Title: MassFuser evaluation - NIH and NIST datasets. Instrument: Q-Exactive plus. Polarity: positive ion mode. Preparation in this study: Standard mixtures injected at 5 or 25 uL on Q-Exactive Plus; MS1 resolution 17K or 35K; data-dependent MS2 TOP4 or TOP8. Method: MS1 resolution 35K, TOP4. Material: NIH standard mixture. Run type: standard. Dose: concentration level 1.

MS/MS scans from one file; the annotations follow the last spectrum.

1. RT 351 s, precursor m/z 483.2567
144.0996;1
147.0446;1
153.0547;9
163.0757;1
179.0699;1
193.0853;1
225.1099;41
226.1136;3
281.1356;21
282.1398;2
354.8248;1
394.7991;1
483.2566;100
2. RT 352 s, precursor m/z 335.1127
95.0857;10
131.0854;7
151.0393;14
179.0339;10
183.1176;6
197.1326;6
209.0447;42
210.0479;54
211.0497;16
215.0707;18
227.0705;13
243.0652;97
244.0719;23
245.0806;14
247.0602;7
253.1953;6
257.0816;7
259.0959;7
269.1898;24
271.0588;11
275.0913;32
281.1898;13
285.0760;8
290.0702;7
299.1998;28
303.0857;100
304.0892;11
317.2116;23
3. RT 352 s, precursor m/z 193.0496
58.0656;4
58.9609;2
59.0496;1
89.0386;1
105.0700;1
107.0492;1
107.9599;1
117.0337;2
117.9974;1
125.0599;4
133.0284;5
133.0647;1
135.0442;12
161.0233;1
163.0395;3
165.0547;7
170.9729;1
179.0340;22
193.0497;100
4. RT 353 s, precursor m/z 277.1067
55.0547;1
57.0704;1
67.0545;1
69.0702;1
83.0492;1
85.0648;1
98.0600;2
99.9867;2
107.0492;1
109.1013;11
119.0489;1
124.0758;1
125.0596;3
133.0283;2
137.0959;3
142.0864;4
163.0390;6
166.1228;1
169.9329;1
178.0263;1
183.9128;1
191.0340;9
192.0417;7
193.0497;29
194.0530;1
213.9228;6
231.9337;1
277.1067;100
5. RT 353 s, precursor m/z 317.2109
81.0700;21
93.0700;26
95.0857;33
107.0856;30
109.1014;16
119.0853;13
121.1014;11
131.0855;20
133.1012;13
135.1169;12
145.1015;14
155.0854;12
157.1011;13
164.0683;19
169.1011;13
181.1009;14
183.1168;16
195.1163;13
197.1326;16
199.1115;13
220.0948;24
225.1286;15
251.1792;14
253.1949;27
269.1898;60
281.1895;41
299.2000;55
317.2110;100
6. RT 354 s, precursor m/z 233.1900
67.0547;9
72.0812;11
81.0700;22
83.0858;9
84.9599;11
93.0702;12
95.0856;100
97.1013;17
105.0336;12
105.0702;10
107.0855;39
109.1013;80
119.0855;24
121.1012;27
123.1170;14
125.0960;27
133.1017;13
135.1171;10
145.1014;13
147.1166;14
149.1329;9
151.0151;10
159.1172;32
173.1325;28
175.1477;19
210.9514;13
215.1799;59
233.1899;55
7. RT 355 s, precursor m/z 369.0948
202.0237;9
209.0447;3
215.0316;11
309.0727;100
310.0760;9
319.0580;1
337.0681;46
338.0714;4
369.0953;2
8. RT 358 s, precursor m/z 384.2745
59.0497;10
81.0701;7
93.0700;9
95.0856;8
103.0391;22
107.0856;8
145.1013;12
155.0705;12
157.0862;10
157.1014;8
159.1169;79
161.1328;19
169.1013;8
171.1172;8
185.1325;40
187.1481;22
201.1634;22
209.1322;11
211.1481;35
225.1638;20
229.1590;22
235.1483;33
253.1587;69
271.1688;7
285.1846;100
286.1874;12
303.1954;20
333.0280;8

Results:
1 (483.2567): Likely formula C23H40O9 ([M+Na]+, ion C23H40NaO9+).
Assigned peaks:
  153.0547 C8H9O3+
  225.1099 C10H18NaO4+
  281.1356 C13H22NaO5+
  483.2566 C23H40NaO9+ precursor
2 (335.1127): Likely formula C17H18O7 ([M+H]+, ion C17H19O7+). Confidence 0.94.
Assigned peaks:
  95.0857 C7H11+
  131.0854 C10H11+
  151.0393 C8H7O3+ loss of C9H12O4
  179.0339 C9H7O4+ loss of C8H12O3
  183.1176 C14H15+ loss of C3H4O7
  209.0447 C10H9O5+ loss of C7H10O2
  215.0707 C13H11O3+ loss of C4H8O4
  227.0705 C14H11O3+ loss of C3H8O4
  243.0652 C14H11O4+ loss of C3H8O3
  245.0806 C14H13O4+ loss of C3H6O3
  247.0602 C13H11O5+ loss of C4H8O2
  257.0816 C15H13O4+ loss of C2H6O3
  259.0959 C15H15O4+ loss of C2H4O3
  275.0913 C15H15O5+ loss of C2H4O2
  285.0760 C16H13O5+ loss of CH6O2
  303.0857 C16H15O6+ loss of CH4O
Possible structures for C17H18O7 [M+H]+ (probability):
  COC(=O)C12Oc3cc(C)cc(O)c3C(=O)C1=C(OC)CCC2O: 0.20
  something else: 0.80
3 (193.0496): Composition C10H9O4+; not identified further. Confidence 0.99.
Assigned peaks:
  89.0386 C7H5+ loss of C3H4O4
  107.0492 C7H7O+ loss of C3H2O3
  117.0337 C8H5O+ loss of C2H4O3
  133.0284 C8H5O2+ loss of C2H4O2
  135.0442 C8H7O2+ loss of C2H2O2
  161.0233 C9H5O3+ loss of CH4O
  163.0395 C9H7O3+ loss of CH2O
  165.0547 C9H9O3+ loss of CO
  179.0340 C9H7O4+ loss of CH2
  193.0497 C10H9O4+ precursor
4 (277.1067): Likely formula C15H16O5 ([M+H]+, ion C15H17O5+). Confidence 0.98.
Assigned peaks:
  67.0545 C5H7+
  83.0492 C5H7O+ loss of C10H10O4
  85.0648 C5H9O+ loss of C10H8O4
  109.1013 C8H13+ loss of C7H4O5
  125.0596 C7H9O2+ loss of C8H8O3
  133.0283 C8H5O2+ loss of C7H12O3
  137.0959 C9H13O+ loss of C6H4O4
  163.0390 C9H7O3+ loss of C6H10O2
  191.0340 C10H7O4+ loss of C5H10O
  192.0417 C10H8O4+•
  193.0497 C10H9O4+ loss of C5H8O
  277.1067 C15H17O5+ precursor
5 (317.2109): Composition C20H29O3+; not identified further. Confidence 1.00.
Assigned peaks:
  81.0700 C6H9+
  93.0700 C7H9+
  95.0857 C7H11+
  107.0856 C8H11+
  109.1014 C8H13+
  119.0853 C9H11+ loss of C11H18O3
  121.1014 C9H13+ loss of C11H16O3
  131.0855 C10H11+ loss of C10H18O3
  133.1012 C10H13+ loss of C10H16O3
  135.1169 C10H15+ loss of C10H14O3
  145.1015 C11H13+ loss of C9H16O3
  155.0854 C12H11+ loss of C8H18O3
  157.1011 C12H13+ loss of C8H16O3
  169.1011 C13H13+ loss of C7H16O3
  183.1168 C14H15+ loss of C6H14O3
  197.1326 C15H17+ loss of C5H12O3
  199.1115 C14H15O+ loss of C6H14O2
  251.1792 C19H23+ loss of CH6O3
  253.1949 C19H25+ loss of CH2O2 + H2O
  269.1898 C19H25O+ loss of CH4O2
  281.1895 C20H25O+ loss of 2 H2O
  299.2000 C20H27O2+ loss of H2O
  317.2110 C20H29O3+ precursor
6 (233.1900): Composition C16H25O+; not identified further.
Assigned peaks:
  67.0547 C5H7+ loss of C11H18O
  81.0700 C6H9+ loss of C10H16O
  83.0858 C6H11+ loss of C10H14O
  93.0702 C7H9+ loss of C9H16O
  95.0856 C7H11+ loss of C9H14O
  97.1013 C7H13+ loss of C9H12O
  105.0336 C7H5O+ loss of C9H20
  105.0702 C8H9+ loss of C8H16O
  107.0855 C8H11+ loss of C8H14O
  109.1013 C8H13+ loss of C8H12O
  119.0855 C9H11+ loss of C7H14O
  121.1012 C9H13+ loss of C7H12O
  123.1170 C9H15+ loss of C7H10O
  125.0960 C8H13O+ loss of C8H12
  133.1017 C10H13+ loss of C6H12O
  135.1171 C10H15+ loss of C6H10O
  145.1014 C11H13+ loss of C5H12O
  147.1166 C11H15+ loss of C5H10O
  149.1329 C11H17+ loss of C5H8O
  159.1172 C12H15+ loss of C4H10O
  173.1325 C13H17+ loss of C3H8O
  175.1477 C13H19+ loss of C3H6O
  215.1799 C16H23+ loss of H2O
  233.1899 C16H25O+ precursor
7 (369.0948): Likely formula C18H18O7 ([M+Na]+, ion C18H18NaO7+).
Assigned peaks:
  215.0316 C10H8NaO4+ loss of C8H10O3
  309.0727 C16H14NaO5+ loss of C2H4O2
  337.0681 C17H14NaO6+ loss of CH4O
  369.0953 C18H18NaO7+ precursor
Possible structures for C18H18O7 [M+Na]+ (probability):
  COCc1c(O)cc(C)cc1Oc1c(C)c2c(c(O)c1O)C(=O)OC2: 0.16
  something else: 0.84
8 (384.2745): Likely formula C21H34O5 ([M+NH4]+, ion C21H38NO5+).
Assigned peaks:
  59.0497 C3H7O+
  81.0701 C6H9+
  93.0700 C7H9+
  95.0856 C7H11+
  103.0391 C4H7O3+
  107.0856 C8H11+
  145.1013 C11H13+
  155.0705 C8H11O3+
  157.0862 C8H13O3+
  157.1014 C12H13+
  159.1169 C12H15+
  161.1328 C12H17+
  169.1013 C13H13+
  171.1172 C13H15+
  185.1325 C14H17+ loss of C7H21NO5
  187.1481 C14H19+ loss of C7H19NO5
  201.1634 C15H21+ loss of C6H17NO5
  209.1322 C16H17+ loss of C5H21NO5
  211.1481 C16H19+ loss of C5H19NO5
  253.1587 C18H21O+ loss of C3H17NO4
  271.1688 C18H23O2+ loss of C3H15NO3
  285.1846 C19H25O2+ loss of C2H13NO3
  303.1954 C19H27O3+ loss of C2H11NO2
